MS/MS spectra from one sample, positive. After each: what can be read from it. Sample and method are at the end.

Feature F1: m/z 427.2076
[145.0282, 196] C9H5O2+; [150.0912, 36]; [167.1175, 46] C9H15N2O+; [177.0546, 999] C10H9O3+; [178.0574, 113]; [248.1272, 46] C14H18NO3+ loss of C6H13NO5; [265.1510, 25]; [343.1643, 155] C19H23N2O4+ loss of CH8O4; [344.1672, 41]; [373.1765, 27]
ID: C20H31N2O8+; most likely C20H30N2O8 as [M+H]+. No structure assigned. Class: Cinnamic acids and derivatives. Confidence 0.95. tR 1.9 min.
Ranked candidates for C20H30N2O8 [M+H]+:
0.21 COc1cc(C=CC(=O)NCCCCNCC(=O)C(O)C(O)C(O)CO)ccc1O (in silico)
0.79 none of these

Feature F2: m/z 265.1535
[89.0393, 31] C7H5+ loss of C7H16N2O3; [117.0333, 175] C8H5O+ loss of C6H16N2O2; [118.0369, 21]; [134.0383, 23]; [145.0283, 860] C9H5O2+ loss of C5H16N2O; [146.0303, 79]; [149.0590, 295] C9H9O2+ (*C=Cc1ccc(O)c(OC)c1); [177.0140, 22]; [177.0543, 999] C10H9O3+ feruloyl acylium; [178.0570, 90]
ID: Level 2: Feruloylputrescine | C14H20N2O3 | [M+H]+ | COc1cc(C=CC(=O)NCCCCN)ccc1O. tR 1.9 min.

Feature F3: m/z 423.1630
[145.0282, 230] C9H5O2+; [150.0894, 62]; [167.1169, 49]; [177.0539, 999] C10H9O3+; [178.0571, 36]; [216.1243, 33]; [248.1273, 46]; [343.1647, 174]; [373.1819, 39]; [423.1627, 165] C19H28NaO9+ precursor
ID: Ion formula C19H28NaO9+; adduct and structure open. Another ion of the same compound would help confirm this. Confidence 0.90. tR 2.2 min.

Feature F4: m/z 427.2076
[145.0285, 157] C9H5O2+; [146.0311, 32]; [150.0894, 37]; [167.1188, 55]; [177.0540, 999] C10H9O3+; [178.0575, 105]; [248.1265, 54]; [343.1643, 148] C19H23N2O4+ loss of CH8O4; [344.1699, 32]; [373.1772, 32]
ID: C20H31N2O8+; most likely C20H30N2O8 as [M+H]+. No structure assigned. Confidence 0.95. tR 2.4 min.
Ranked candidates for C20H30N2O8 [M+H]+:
0.21 COc1cc(C=CC(=O)NCCCCNCC(=O)C(O)C(O)C(O)CO)ccc1O (in silico)
0.79 none of these

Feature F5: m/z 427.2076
[145.0278, 128] C9H5O2+; [150.0915, 48] C9H12NO+; [167.1198, 50]; [177.0541, 999] C10H9O3+; [178.0588, 115]; [248.1295, 39]; [277.1544, 54] C15H21N2O3+ loss of C5H10O5; [343.1661, 203] C19H23N2O4+ loss of CH8O4; [373.1704, 38]; [427.2029, 46] C20H31N2O8+ precursor
ID: C20H31N2O8+; most likely C20H30N2O8 as [M+H]+. No structure assigned. Class: Cinnamic acids and derivatives. Confidence 0.94. tR 2.4 min.
Ranked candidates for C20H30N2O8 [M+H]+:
0.21 COc1cc(C=CC(=O)NCCCCNCC(=O)C(O)C(O)C(O)CO)ccc1O (in silico)
0.79 none of these

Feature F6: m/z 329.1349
[149.0704, 295] C8H9N2O+ loss of C6H12O6; [150.0788, 295] C8H10N2O+•; [176.0944, 517] C10H12N2O+•; [181.0604, 304] C8H9N2O3+ loss of C6H12O4; [187.0870, 338] C11H11N2O+ loss of C3H10O6; [189.1013, 390] C11H13N2O+ loss of C3H8O6; [207.0779, 441]; [211.0710, 819] C9H11N2O4+ loss of C5H10O3; [233.0923, 786] C12H13N2O3+ loss of C2H8O4; [279.0984, 999] C13H15N2O5+ loss of CH6O2
ID: C14H21N2O7+; most likely C14H20N2O7 as [M+H]+. No structure assigned. Confidence 0.91. tR 2.8 min.
Ranked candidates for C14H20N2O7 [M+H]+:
0.21 CC=C(NC1=C(OC)C(=NCC(=O)O)CC(O)(CO)C1)C(=O)O
0.07 COC1=C(NC(C(=O)O)C(C)O)C=C(CO)CC1=NCC(=O)O (in silico)
0.72 none of these

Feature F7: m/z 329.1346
[149.0697, 404] C8H9N2O+ loss of C6H12O6; [161.0717, 385] C9H9N2O+ loss of C5H12O6; [176.0938, 436] C10H12N2O+•; [189.1022, 382] C11H13N2O+ loss of C3H8O6; [205.0972, 325] C11H13N2O2+ loss of C3H8O5; [207.0761, 519] C10H11N2O3+ loss of C4H10O4; [211.0708, 706] C9H11N2O4+ loss of C5H10O3; [233.0916, 737] C12H13N2O3+ loss of C2H8O4; [253.1184, 328] C12H17N2O4+ loss of C2H4O3; [279.0972, 999] C13H15N2O5+ loss of CH6O2
ID: C14H21N2O7+; most likely C14H20N2O7 as [M+H]+. No structure assigned. Confidence 0.92. tR 2.8 min.
Ranked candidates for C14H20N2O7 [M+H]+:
0.21 CC=C(NC1=C(OC)C(=NCC(=O)O)CC(O)(CO)C1)C(=O)O
0.07 COC1=C(NC(C(=O)O)C(C)O)C=C(CO)CC1=NCC(=O)O (in silico)
0.72 none of these

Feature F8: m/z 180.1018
[110.0594, 125] C6H8NO+ loss of C4H6O; [112.0757, 250] C6H10NO+ loss of C4H4O; [118.0656, 131] C8H8N+ loss of C2H6O2; [119.0726, 137] C8H9N+•; [120.0794, 493]; [134.0961, 255] C9H12N+ loss of CH2O2; [138.0910, 380] C8H12NO+ loss of C2H2O; [144.0806, 154] C10H10N+ loss of 2 H2O; [162.0912, 999] C10H12NO+ loss of H2O; [180.1034, 127] C10H14NO2+ precursor
ID: C10H14NO2+; most likely C10H13NO2 as [M+H]+. No structure assigned. Confidence 0.96. tR 3.1 min.

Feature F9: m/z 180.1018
[110.0602, 140] C6H8NO+ loss of C4H6O; [112.0757, 251] C6H10NO+ loss of C4H4O; [118.0647, 127] C8H8N+ loss of C2H6O2; [119.0732, 113] C8H9N+•; [120.0810, 545] C8H10N+ loss of C2H4O2; [124.0752, 112] C7H10NO+ loss of C3H4O; [134.0957, 233] C9H12N+ loss of CH2O2; [138.0923, 261]; [144.0797, 169] C10H10N+ loss of 2 H2O; [162.0910, 999] C10H12NO+ loss of H2O
ID: C10H14NO2+; most likely C10H13NO2 as [M+H]+. No structure assigned. Confidence 0.96. tR 3.2 min.

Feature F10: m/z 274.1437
[144.0805, 380] C10H10N+ loss of C6H10O3; [172.0756, 736] C11H10NO+ loss of C5H10O2; [202.0860, 999] C12H12NO2+ loss of C4H8O; [203.0885, 135]; [216.1008, 89] C13H14NO2+ loss of C3H6O; [224.1054, 129]; [226.0863, 285] C14H12NO2+ loss of C2H8O; [256.1331, 463] C16H18NO2+ loss of H2O; [257.1354, 109]; [274.1454, 153] C16H20NO3+ precursor
ID: C16H20NO3+; most likely C16H19NO3 as [M+H]+. No structure assigned. Class: Quinolines and derivatives. Confidence 0.93. tR 3.2 min.
Ranked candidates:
0.14 COc1c(CC2OC2(C)C)c(=O)n(C)c2ccccc12 as [M+H]+
0.11 Edulinine, COc1c(CC(O)C(C)(C)O)c(=O)n(C)c2ccccc12 as [M+H-H2O]+
0.11 Orijanone, COc1c(CC(=O)C(C)C)c(=O)n(C)c2ccccc12 as [M+H]+
0.06 COc1c2c(nc3c(C)cccc13)OC(C(C)(C)O)C2 as [M+H]+ (in silico)
0.58 none of these

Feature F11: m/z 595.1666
[325.0703, 832] C18H13O6+; [337.0711, 619] C19H13O6+; [355.0817, 637] C19H15O7+; [379.0823, 870]; [391.0813, 375]; [409.0926, 607]; [421.0921, 504]; [427.1031, 406] C22H19O9+ loss of C5H12O6; [439.1030, 604]; [457.1126, 999] C23H21O10+ loss of C4H10O5
ID: C27H30O15, seen as [M+H]+. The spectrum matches Vicenin 2, O=c1cc(-c2ccc(O)cc2)oc2c(C3OC(CO)C(O)C(O)C3O)c(O)c(C3OC(CO)C(O)C(O)C3O)c(O)c12 (MSI level 2). The spectrum does not separate it from 5,7-dihydroxy-3-(4-hydroxyphenyl)-6,8-bis[3,4,5-trihydroxy-6-(hydroxymethyl)oxan-2-yl]chromen-4-one (O=c1c(-c2ccc(O)cc2)coc2c(C3OC(CO)C(O)C(O)C3O)c(O)c(C3OC(CO)C(O)C(O)C3O)c(O)c12). Compound class: Phenylpropanoids and polyketides / Flavonoids. tR 3.3 min.

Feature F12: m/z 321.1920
[117.0341, 60] C8H5O+; [128.1156, 44]; [132.0787, 39]; [145.0277, 380] C9H5O2+ loss of C7H20N4O; [146.0323, 39]; [149.0605, 68] C9H9O2+ loss of C7H16N4O; [177.0541, 999] C10H9O3+ loss of C6H16N4; [178.0586, 87]; [248.1270, 124] C14H18NO3+ loss of C2H7N3; [321.1922, 93] C16H25N4O3+ precursor
ID: C16H25N4O3+; most likely C16H24N4O3 as [M+H]+. No structure assigned. Class: Cinnamic acids and derivatives. Confidence 0.97. tR 3.4 min.
Ranked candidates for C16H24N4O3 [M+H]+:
0.20 CN=C(N)NCCCCNC(=O)C=Cc1ccc(O)c(OC)c1 (in silico)
0.80 none of these

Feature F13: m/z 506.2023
[145.0279, 117] C9H5O2+; [145.0628, 46]; [150.0908, 68] C9H12NO+; [177.0544, 999] C10H9O3+; [178.0580, 107]; [190.0856, 48] C11H12NO2+; [206.1157, 44]; [326.1383, 335] C19H20NO4+ loss of C6H12O6; [327.1423, 82]; [504.2393, 22]
ID: C25H32NO10+; most likely C25H31NO10 as [M+H]+. No structure assigned. Class: Fatty Acyls. Confidence 0.99. tR 3.5 min.

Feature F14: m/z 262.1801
[91.0543, 76] C7H7+ loss of C9H17NO2; [103.0538, 126] C8H7+ loss of C8H17NO2; [105.0697, 999] C8H9+ loss of C8H15NO2; [106.0735, 71]; [117.0695, 270] C9H9+ loss of C7H15NO2; [129.0703, 103] C10H9+ loss of C6H15NO2; [130.0777, 70]; [131.0854, 137] C10H11+ loss of C6H13NO2; [145.1014, 218] C11H13+ loss of C5H11NO2; [173.0958, 73] C12H13O+ loss of C4H11NO
ID: Ion formula C16H24NO2+; adduct and structure open. Confidence 0.99. tR 3.5 min.

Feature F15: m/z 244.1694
[91.0558, 122]; [105.0701, 999] C8H9+ loss of C8H13NO; [117.0692, 276] C9H9+ loss of C7H13NO; [119.0851, 95] C9H11+ loss of C7H11NO; [130.0779, 113] C10H10+•; [131.0843, 218]; [144.0574, 125] C10H8O+•; [145.1010, 308] C11H13+ loss of C5H9NO; [147.1169, 125] C11H15+ loss of C5H7NO; [244.1672, 169] C16H22NO+ precursor
ID: Ion formula C16H22NO+; adduct and structure open. Confidence 0.99. tR 3.5 min.

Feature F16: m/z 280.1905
[91.0541, 106] C7H7+ loss of C9H19NO3; [105.0440, 108]; [105.0694, 999] C8H9+ loss of C8H17NO3; [106.0743, 100]; [117.0698, 330] C9H9+ loss of C7H17NO3; [119.0841, 168]; [129.0698, 121] C10H9+ loss of C6H17NO3; [131.0848, 114] C10H11+ loss of C6H15NO3; [145.0996, 366]; [173.0977, 95]
ID: Ion formula C16H26NO3+; adduct and structure open. Confidence 0.99. tR 3.6 min.

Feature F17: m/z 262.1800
[79.0531, 72]; [103.0545, 124] C8H7+ loss of C8H17NO2; [105.0701, 999] C8H9+ loss of C8H15NO2; [115.0506, 69]; [117.0681, 193]; [131.0824, 100]; [139.0985, 72]; [145.0612, 109]; [145.1005, 181] C11H13+ loss of C5H11NO2; [177.0561, 75]
ID: Ion formula C16H24NO2+; adduct and structure open. Another ion of the same compound would help confirm this. Confidence 0.96. tR 3.6 min.

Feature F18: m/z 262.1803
[79.0540, 137] C6H7+ loss of C10H17NO2; [105.0455, 125]; [105.0703, 999] C8H9+ loss of C8H15NO2; [117.0680, 247]; [121.0648, 182] C8H9O+ loss of C8H15NO; [131.0869, 186]; [145.0627, 127]; [145.1011, 263] C11H13+ loss of C5H11NO2; [147.1183, 96]; [173.0971, 106]
ID: Ion formula C16H24NO2+; adduct and structure open. Confidence 0.99. tR 3.6 min.

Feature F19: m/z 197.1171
[91.0541, 293] C7H7+ loss of C4H10O3; [93.0696, 125] C7H9+ loss of C4H8O3; [105.0695, 550] C8H9+ loss of C3H8O3; [107.0853, 286] C8H11+ loss of C3H6O3; [119.0855, 127] C9H11+ loss of C2H6O3; [133.1009, 999] C10H13+ loss of CH2O2 + H2O; [135.1168, 151] C10H15+ loss of CH2O3; [138.0650, 370]; [161.0958, 255] C11H13O+ loss of 2 H2O; [179.1061, 398] C11H15O2+ loss of H2O
ID: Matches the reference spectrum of Loliolide. Formula C11H16O3, ion [M+H]+, structure CC1(C)CC(O)CC2(C)OC(=O)C=C12. tR 3.7 min.

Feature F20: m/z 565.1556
[283.0608, 290] C16H11O5+; [313.0709, 999] C17H13O6+; [337.0699, 311] C19H13O6+; [367.0804, 134] C20H15O7+ loss of C6H14O7; [379.0800, 162]; [397.0910, 371] C21H17O8+ loss of C5H12O6; [415.1050, 356]; [433.1133, 686] C21H21O10+ loss of C5H8O4; [562.2951, 138]; [565.1562, 172] C26H29O14+ precursor
ID: C26H29O14+; most likely C26H28O14 as [M+H]+. No structure assigned. Confidence 0.95. tR 3.7 min.
Ranked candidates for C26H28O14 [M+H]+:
0.34 O=c1cc(-c2ccc(O)cc2)oc2c(C3OC(CO)C(O)C(O)C3OC3OCC(O)C(O)C3O)c(O)cc(O)c12
0.13 Isovitexin 2''-O-arabinoside, O=c1cc(-c2ccc(O)cc2)oc2cc(O)c(C3OC(CO)C(O)C(O)C3OC3OCC(O)C(O)C3O)c(O)c12
0.53 none of these

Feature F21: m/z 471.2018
[95.0123, 113] C5H3O2+; [133.0641, 118] C9H9O+; [161.0596, 999] C10H9O2+; [162.0641, 112]; [187.0746, 131] C12H11O2+; [205.0489, 140] C11H9O4+; [213.0907, 151] C14H13O2+; [425.1960, 760] C25H29O6+ loss of CH2O2; [426.2003, 242]; [471.2014, 132] C26H31O8+ precursor
ID: C26H30O8, [M+H]+: Limonin or an isomer (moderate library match). CC1(C)OC2CC(=O)OCC23C1CC(=O)C1(C)C3CCC2(C)C(c3ccoc3)OC(=O)C3OC321. (Prenol lipids). tR 3.8 min.

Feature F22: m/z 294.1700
[95.0493, 469] C6H7O+ loss of C10H17NO3; [115.0547, 172] C9H7+ loss of C7H17NO4; [117.0696, 790] C9H9+ loss of C7H15NO4; [121.0641, 277] C8H9O+ loss of C8H15NO3; [123.0436, 304] C7H7O2+ loss of C9H17NO2; [131.0849, 202] C10H11+ loss of C6H13NO4; [143.0851, 176] C11H11+ loss of C5H13NO4; [145.0643, 999] C10H9O+ loss of C6H15NO3; [155.0606, 254]; [159.0808, 414] C11H11O+ loss of C5H13NO3
ID: Ion formula C16H24NO4+; adduct and structure open. Confidence 0.99. tR 3.8 min.

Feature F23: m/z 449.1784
[103.0395, 27]; [127.0381, 95] C6H7O3+; [130.0865, 27]; [151.0409, 27]; [274.1320, 31]; [287.0542, 205]; [287.1262, 999]; [288.0579, 34]; [288.1288, 192]; [449.1812, 272] C21H30NaO9+ precursor
ID: C21H30NaO9+; most likely C21H30O9 as [M+Na]+. No structure assigned. Confidence 0.91. tR 3.9 min.

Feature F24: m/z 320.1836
[137.0573, 16] C6H10NaO2+ loss of C10H17NO2; [179.0917, 134]; [302.1745, 18]; [318.1671, 69]; [320.1830, 999] C16H27NNaO4+ precursor
ID: Ion formula C16H27NNaO4+; adduct and structure open. Confidence 0.94. tR 3.9 min.

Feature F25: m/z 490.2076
[121.0639, 87] C8H9O+; [145.0287, 83] C9H5O2+; [145.0490, 35]; [152.1073, 36]; [177.0544, 785] C10H9O3+; [178.0563, 58]; [208.0955, 35]; [328.1544, 999] C19H22NO4+ loss of C6H10O5; [329.1574, 187]; [490.2102, 47] C25H32NO9+ precursor
ID: C25H32NO9+; most likely C25H31NO9 as [M+H]+. No structure assigned. Confidence 0.98. tR 4.0 min.

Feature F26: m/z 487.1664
[85.0285, 295] C4H5O2+; [97.0290, 152] C5H5O2+; [109.0275, 108] C6H5O2+; [111.0437, 114] C6H7O2+; [127.0388, 404] C6H7O3+; [137.0589, 999] C8H9O2+; [138.0609, 186]; [145.0494, 746] C6H9O4+; [163.0596, 286] C6H11O5+; [169.1217, 116] C10H17O2+
ID: Ion formula C18H31O15+; adduct and structure open. Confidence 0.91. tR 4.2 min.

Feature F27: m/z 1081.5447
[145.0491, 309] C6H9O4+; [163.0600, 334] C6H11O5+; [271.2058, 197]; [289.2162, 999] C19H29O2+; [290.2196, 206]; [415.3208, 141]; [433.3319, 417] C27H45O4+; [451.2693, 157] C25H39O7+; [595.3838, 145] C33H55O9+; [1081.5446, 439] C51H85O24+ precursor
ID: Level 3: related to the [M+H-H2O]+ ion of Tomatoside A, CC(CCC1(O)OC2CC3C4CCC5CC(OC6OC(CO)C(OC7OC(CO)C(O)C(O)C7OC7OC(CO)C(O)C(O)C7O)C(O)C6O)CCC5(C)C4CCC3(C)C2C1C)COC1OC(CO)C(O)C(O)C1O, with +O (+15.9949 Da). Ion formula C51H85O24+. The scaffold is a hypothesis. tR 4.2 min.

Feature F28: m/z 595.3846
[115.0756, 74] C6H11O2+; [161.1329, 229] C12H17+; [253.1956, 63] C19H25+; [271.2062, 100] C19H27O+; [289.2160, 999] C19H29O2+; [290.2197, 233]; [291.2207, 49]; [433.3317, 236] C27H45O4+ loss of C6H10O5; [434.3335, 71]; [595.3859, 51] C33H55O9+ precursor
ID: C33H55O9+; most likely C33H54O9 as [M+H]+. No structure assigned. Class: Steroids and steroid derivatives. Confidence 0.93. tR 4.2 min.

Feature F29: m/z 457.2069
[107.0848, 81] C8H11+; [121.0999, 95]; [133.1008, 999] C10H13+; [134.1049, 106]; [135.0803, 137] C9H11O+; [137.0956, 968] C9H13O+; [138.0968, 72]; [149.1326, 175] C11H17+; [173.1317, 74] C13H17+; [191.1431, 512] C13H19O+
ID: C22H33O10+; most likely C22H32O10 as [M+H]+. No structure assigned. Class: Fatty Acyls. Confidence 0.96. tR 4.3 min.
Ranked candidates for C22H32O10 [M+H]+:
0.21 CC1=CC(=O)CC(C)(C)C1C=CC(C)OC1OC(COC(=O)CC(=O)O)C(O)C(O)C1O (in silico)
0.79 none of these

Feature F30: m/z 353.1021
[151.0388, 996] C8H7O3+; [185.0592, 999] C12H9O2+ loss of C8H8O4; [186.0651, 287]; [219.0805, 191] C16H11O+ loss of C4H6O5; [235.0750, 187] C16H11O2+ loss of C4H6O4; [247.0750, 225] C17H11O2+ loss of C3H6O4; [277.0856, 277] C18H13O3+ loss of C2H4O3; [278.0592, 185]; [293.0797, 234] C18H13O4+ loss of C2H4O2; [305.0812, 315] C19H13O4+ loss of CH4O2
ID: Ion formula C20H17O6+; adduct and structure open. Confidence 1.00. tR 4.5 min.

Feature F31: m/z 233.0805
[115.0536, 488] C9H7+ loss of C4H6O4; [128.0625, 175] C10H8+•; [129.0687, 377] C10H9+ loss of C3H4O4; [135.0437, 999] C8H7O2+ loss of C5H6O2; [143.0486, 350] C10H7O+ loss of C3H6O3; [155.0577, 188]; [157.0642, 217] C11H9O+ loss of C2H4O3; [173.0597, 711] C11H9O2+ loss of C2H4O2; [185.0594, 464] C12H9O2+ loss of CH4O2; [186.0669, 308] C12H10O2+•
ID: Ion formula C13H13O4+; adduct and structure open. Class: Benzodioxoles. Confidence 1.00. tR 4.5 min.

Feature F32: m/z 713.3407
[159.0921, 233] C10H11N2+; [212.1397, 146] C10H18N3O2+; [256.1439, 140] C15H18N3O+; [284.1403, 196]; [381.1930, 247]; [528.2576, 97]; [642.3066, 150]; [685.3472, 745] C36H45N8O6+ loss of CO; [686.3503, 334]; [713.3429, 999] C37H45N8O7+ precursor
ID: C37H45N8O7+; most likely C37H44N8O7 as [M+H]+. No structure assigned. Class: Carboxylic acids and derivatives. Confidence 0.98. tR 4.9 min.
Ranked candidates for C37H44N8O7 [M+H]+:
0.21 CC1NC(=O)CNC(=O)CNC(=O)C(Cc2ccccc2)NC(=O)C(Cc2c[nH]c3ccccc23)NC(=O)C2CCCN2C(=O)C2CCCN2C1=O (in silico)
0.79 none of these

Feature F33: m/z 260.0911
[184.0389, 108] C11H6NO2+ loss of C3H8O2; [199.0627, 301] C12H9NO2+•; [202.0493, 47] C11H8NO3+ loss of C3H6O; [216.0649, 202] C12H10NO3+ loss of C2H4O; [227.0577, 999] C13H9NO3+•; [228.0614, 141]; [230.0448, 167] C12H8NO4+ loss of C2H6; [244.0602, 104] C13H10NO4+ loss of CH4; [245.0682, 236] C13H11NO4+•; [260.0916, 266] C14H14NO4+ precursor
ID: Level 2: Skimmianine | C14H13NO4 | [M+H]+ | COc1ccc2c(OC)c3ccoc3nc2c1OC. Compound class: Quinolines and derivatives. tR 4.9 min.

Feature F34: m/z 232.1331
[146.0956, 58] C10H12N+ loss of C4H6O2; [161.0827, 90]; [162.0920, 60] C10H12NO+ loss of C4H6O; [174.0907, 51] C11H12NO+ loss of C3H6O; [175.0987, 138] C11H13NO+•; [176.1064, 135] C11H14NO+ loss of C3H4O; [189.0777, 311] C11H11NO2+•; [204.1018, 999] C12H14NO2+ loss of C2H4; [205.1052, 103]; [232.1330, 135] C14H18NO2+ precursor
ID: C14H18NO2+; most likely C14H17NO2 as [M+H]+. No structure assigned. Confidence 0.71. tR 5.2 min.
Ranked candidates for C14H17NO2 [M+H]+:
0.14 6-ethoxy-2,2,4-trimethylquinolin-8-one, CCOC1=CC(=O)C2=NC(C)(C)C=C(C)C2=C1
0.86 none of these

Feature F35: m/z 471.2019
[95.0134, 168] C5H3O2+; [161.0593, 999] C10H9O2+; [162.0638, 119]; [205.0505, 106]; [213.0903, 163] C14H13O2+; [367.1919, 110]; [407.1860, 111] C25H27O5+ loss of CH2O2 + H2O; [425.1960, 827] C25H29O6+ loss of CH2O2; [426.2005, 228]; [471.2033, 180] C26H31O8+ precursor
ID: [M+H]+ of C26H30O8: Limonin, CC1(C)OC2CC(=O)OCC23C1CC(=O)C1(C)C3CCC2(C)C(c3ccoc3)OC(=O)C3OC321, or an isomer much like it. Confidence 0.95. tR 5.5 min.
Ranked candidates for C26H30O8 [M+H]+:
0.42 Limonin, CC1(C)OC2CC(=O)OCC23C1CC(=O)C1(C)C3CCC2(C)C(c3ccoc3)OC(=O)C3OC321
0.58 none of these

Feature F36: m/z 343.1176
[181.0133, 35] C8H5O5+ loss of C11H14O; [284.0690, 48]; [285.0739, 86] C16H13O5+ loss of C3H6O; [312.0602, 42]; [313.0706, 999] C17H13O6+ loss of C2H6; [314.0744, 198]; [315.0773, 31]; [328.0947, 112] C18H16O6+•; [330.0724, 80]; [343.1171, 325] C19H19O6+ precursor
ID: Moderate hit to 6-Demethoxytangeretin, COc1ccc(-c2cc(=O)c3c(OC)cc(OC)c(OC)c3o2)cc1; C19H18O6 as [M+H]+. The formula is firmer than the structure. Compound class: Flavonoids. tR 5.6 min.

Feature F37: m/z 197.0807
[91.0542, 242] C7H7+ loss of C3H6O4; [118.0412, 226] C8H6O+•; [123.0801, 217] C8H11O+ loss of C2H2O3; [133.0645, 452] C9H9O+ loss of CH2O2 + H2O; [149.0231, 214] C8H5O3+ loss of C2H8O; [151.0751, 999] C9H11O2+ loss of CH2O2; [155.0701, 231] C8H11O3+ loss of C2H2O; [164.0466, 291] C9H8O3+•; [167.0337, 350] C8H7O4+ loss of C2H6; [179.0699, 591] C10H11O3+ loss of H2O
ID: C10H12O4, seen as [M+H]+. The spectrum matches Xanthoxylin, COc1cc(O)c(C(C)=O)c(OC)c1 (MSI level 2). tR 5.6 min.

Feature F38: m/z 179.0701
[91.0541, 613] C7H7+ loss of C3H4O3; [105.0433, 333]; [108.0567, 315] C7H8O+•; [118.0406, 559] C8H6O+•; [119.0483, 310] C8H7O+ loss of C2H4O2; [133.0649, 635] C9H9O+ loss of CH2O2; [136.0522, 316] C8H8O2+•; [149.0232, 622] C8H5O3+ loss of C2H6; [151.0748, 999] C9H11O2+ loss of CO; [179.0692, 350] C10H11O3+ precursor
ID: Ion formula C10H11O3+; adduct and structure open. Confidence 1.00. tR 5.6 min.

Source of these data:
Source given for the study: food metagenome
Mass spectrometer: maXis
Sample: method: C18 reverse phase UHPLC, ESI positive, Bruker maXis impact HD; extract: ethanol-water (19:1); setting: solid material, frozen; material: Other_vegetables_spices_mix_NFS; food category: food_source_plant
Data set: GFOP - Food - Beverage - Data set 1
Tags: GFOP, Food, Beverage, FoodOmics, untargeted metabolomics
